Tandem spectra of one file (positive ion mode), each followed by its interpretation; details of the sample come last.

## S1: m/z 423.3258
53.0321 5
81.0703 9 C6H9+
95.0856 32 C7H11+
107.0853 13 C8H11+
109.1013 13 C8H13+
119.0857 48 C9H11+
121.1005 13 C9H13+
127.0377 6
133.1011 37 C10H13+
135.1164 9 C10H15+
139.0361 7
145.1010 27 C11H13+
147.1163 12 C11H15+
149.1324 7 C11H17+
159.1167 14 C12H15+
161.1329 8 C12H17+
163.1486 9 C12H19+
173.1323 13 C13H17+
175.1481 46 C13H19+
177.1638 13 C13H21+
187.1477 62 C14H19+
189.1636 100 C14H21+
199.1502 6
201.1631 48 C15H21+
203.1798 14 C15H23+
215.1787 12 C16H23+
253.1960 8 C19H25+
377.3184 9
423.3256 79 precursor
-> Ion formula C29H43O2+; adduct and structure open. Likely class: Prenol lipids. Estimated probability 1.00. Observed at 7.6 min.

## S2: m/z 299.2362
71.0858 6 C5H11+
81.0702 13 C6H9+
93.0701 12 C7H9+
95.0858 7 C7H11+
107.0858 9 C8H11+
121.1011 6 C9H13+
148.9645 6
149.1318 6 C11H17+
281.2297 9
299.2361 100 precursor
-> Ion formula C21H31O+; adduct and structure open. Likely class: Steroids and steroid derivatives. Estimated probability 0.99. Observed at 7.5 min.
Chance of each structure for C21H30O [M+H]+: CC(=O)C1=CCC2C3CCC4=CCCCC4(C)C3CCC12C: 10%; C=CC1(O)CCC2C3CC=C4C=CCCC4(C)C3CCC21C: 10%; C=C1C=C2CCC3C(CCC4(C)C(C=O)CCC34)C2(C)CC1: 5%; CC=C1C(=O)CC2C3CCC4=CCCCC4(C)C3CCC12C: 5%; something else: 70%

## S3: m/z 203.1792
55.0548 4 C4H7+
67.0544 2 C5H7+
69.0702 6 C5H9+
81.0700 5 C6H9+
83.0856 3 C6H11+
91.0542 3 C7H7+
93.0698 3 C7H9+
95.0855 22 C7H11+
97.1011 2 C7H13+
105.0698 17 C8H9+
107.0856 12 C8H11+
109.1011 18 C8H13+
111.9683 4
112.9668 2
119.0855 26 C9H11+
121.1011 8 C9H13+
123.1170 3 C9H15+
129.9786 2
133.1010 44 C10H13+
134.1042 2
135.1172 3 C10H15+
145.1009 2 C11H13+
147.1167 36 C11H15+
161.1325 23 C12H17+
174.1399 2
175.1479 7 C13H19+
203.1793 100 precursor
-> Ion formula C15H23+; adduct and structure open. Estimated probability 1.00. Observed at 7.7 min.

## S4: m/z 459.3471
69.0701 6 C5H9+
81.0700 7 C6H9+
93.0698 4 C7H9+
95.0855 10 C7H11+
97.1013 4 C7H13+
109.1012 5 C8H13+
149.0962 11 C10H13O+
165.0910 100 C10H13O2+
166.0943 6
177.0916 4 C11H13O2+
191.1067 12 C12H15O2+
205.1226 14 C13H17O2+
441.3363 6 C29H45O3+
-> Ion formula C29H47O4+; adduct and structure open. Estimated probability 1.00. Observed at 7.8 min.

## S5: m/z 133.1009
89.0019 6
91.0541 24 C7H7+
92.8999 3
93.0696 2 C7H9+
98.0071 2
105.0698 37 C8H9+
106.0734 2
117.0695 2 C9H9+
118.0772 2
131.0854 9
133.1010 100 precursor
-> Ion formula C10H13+; adduct and structure open. Estimated probability 1.00. Observed at 7.7 min.

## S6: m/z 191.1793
55.0547 8 C4H7+
57.0702 3 C4H9+
69.0701 16 C5H9+
79.0543 5 C6H7+
81.0701 9 C6H9+
83.0855 7 C6H11+
93.0699 18 C7H9+
95.0855 55 C7H11+
97.1012 8 C7H13+
107.0854 28 C8H11+
109.1011 27 C8H13+
121.1011 60 C9H13+
123.1166 5 C9H15+
135.1166 44 C10H15+
136.1201 2
149.1323 9 C11H17+
191.1793 100 precursor
-> Ion formula C14H23+; adduct and structure open. Estimated probability 1.00. Observed at 7.6 min.

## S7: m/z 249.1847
95.0854 10 C7H11+
109.1011 13 C8H13+
119.0853 11 C9H11+
133.1009 10 C10H13+
147.1167 6 C11H15+
161.1321 10 C12H17+
167.1069 5 C10H15O2+
203.1793 100 C15H23+
204.1834 4
249.1848 16 precursor
-> Likely formula C16H24O2 ([M+H]+, ion C16H25O2+). Estimated probability 0.93. Observed at 7.5 min.
Chance of each structure for C16H24O2 [M+H]+: CC1(C)CCCC2(C)C3CCOC(=O)C3=CCC12: 6%; CC1=CCC2C(C)(C)CCCC23C(=O)OCCC13: 4%; CC(C)C1CCC2(C)C(C)CC=C3C(=O)OC1C32: 3%; something else: 87%

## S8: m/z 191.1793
69.0700 9 C5H9+
83.0852 7 C6H11+
86.8869 7
93.0698 40 C7H9+
95.0854 79 C7H11+
107.0855 41 C8H11+
109.1009 25 C8H13+
121.1011 83 C9H13+
135.1166 72 C10H15+
148.1114 9
149.1323 12 C11H17+
167.9511 7
191.1784 100 precursor
-> Ion formula C14H23+; adduct and structure open. Estimated probability 1.00. Observed at 7.8 min.

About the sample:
Species: Rattus
Instrument: Q Exactive
Preparation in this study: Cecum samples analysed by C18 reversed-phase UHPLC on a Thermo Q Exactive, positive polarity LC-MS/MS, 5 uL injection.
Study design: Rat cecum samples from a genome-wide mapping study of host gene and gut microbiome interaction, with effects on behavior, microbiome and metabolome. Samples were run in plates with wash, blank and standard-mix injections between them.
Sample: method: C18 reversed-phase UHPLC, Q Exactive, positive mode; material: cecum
Dataset: SEED - Rat Cecum
